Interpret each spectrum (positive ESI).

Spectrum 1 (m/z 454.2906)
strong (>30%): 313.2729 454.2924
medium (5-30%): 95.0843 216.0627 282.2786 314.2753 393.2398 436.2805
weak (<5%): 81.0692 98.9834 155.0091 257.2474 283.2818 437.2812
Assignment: Lipid: LPE 16:0 (C21H44NO7P, [M+H]+). RT = 11.6 min.
Annotated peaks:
m/z 95.0843 C7H11+
m/z 216.0627 C5H15NO6P+
m/z 282.2786 C18H36NO+
m/z 313.2729 C19H37O3+
m/z 393.2398 C19H38O6P+
m/z 436.2805 C21H43NO6P+
m/z 454.2924 C21H45NO7P+ (precursor)

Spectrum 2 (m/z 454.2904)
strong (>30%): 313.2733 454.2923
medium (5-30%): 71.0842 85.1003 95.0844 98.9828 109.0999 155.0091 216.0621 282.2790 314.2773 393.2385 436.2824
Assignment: Fragments are those of a lysophosphatidylethanolamine. Mass fits LPE 16:0, C21H44NO7P, as [M+H]+. RT = 11.6 min.
Annotated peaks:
m/z 71.0842 C5H11+
m/z 85.1003 C6H13+
m/z 95.0844 C7H11+
m/z 98.9828 H4O4P+
m/z 109.0999 C8H13+
m/z 155.0091 C3H8O5P+
m/z 216.0621 C5H15NO6P+
m/z 282.2790 C18H36NO+
m/z 313.2733 C19H37O3+
m/z 393.2385 C19H38O6P+
m/z 436.2824 C21H43NO6P+
m/z 454.2923 C21H45NO7P+ (precursor)

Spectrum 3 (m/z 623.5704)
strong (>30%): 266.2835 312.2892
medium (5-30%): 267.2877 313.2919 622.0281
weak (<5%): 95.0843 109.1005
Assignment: The ion is C38H75N2O4+. RT = 11.7 min.
Annotated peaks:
m/z 95.0843 C7H11+
m/z 109.1005 C8H13+
m/z 266.2835 C18H36N+
m/z 312.2892 C19H38NO2+

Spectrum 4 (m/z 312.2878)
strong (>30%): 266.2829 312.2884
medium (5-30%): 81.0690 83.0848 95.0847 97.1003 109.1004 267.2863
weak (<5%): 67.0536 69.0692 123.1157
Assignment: Likely formula C19H37NO2 ([M+H]+, ion C19H38NO2+). RT = 11.8 min.
Annotated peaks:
m/z 81.0690 C6H9+
m/z 83.0848 C6H11+
m/z 95.0847 C7H11+
m/z 97.1003 C7H13+
m/z 109.1004 C8H13+
m/z 266.2829 C18H36N+
m/z 312.2884 C19H38NO2+ (precursor)

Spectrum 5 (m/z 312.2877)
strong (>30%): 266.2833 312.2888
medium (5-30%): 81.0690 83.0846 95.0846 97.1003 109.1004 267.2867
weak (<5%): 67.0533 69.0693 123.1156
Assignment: Likely formula C19H37NO2 ([M+H]+, ion C19H38NO2+). Class: Carboxylic acids and derivatives. RT = 11.8 min.
Annotated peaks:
m/z 81.0690 C6H9+
m/z 83.0846 C6H11+
m/z 95.0846 C7H11+
m/z 97.1003 C7H13+
m/z 109.1004 C8H13+
m/z 266.2833 C18H36N+
m/z 312.2888 C19H38NO2+ (precursor)

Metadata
Organism: Burkholderia
Mass spectrometer: impact
Extract: ethyl acetate
Strain: Burkholderia multivorans ATCC 17616
Medium: LB
Time: 48 h
Project: Burkholderia trimethoprim LB
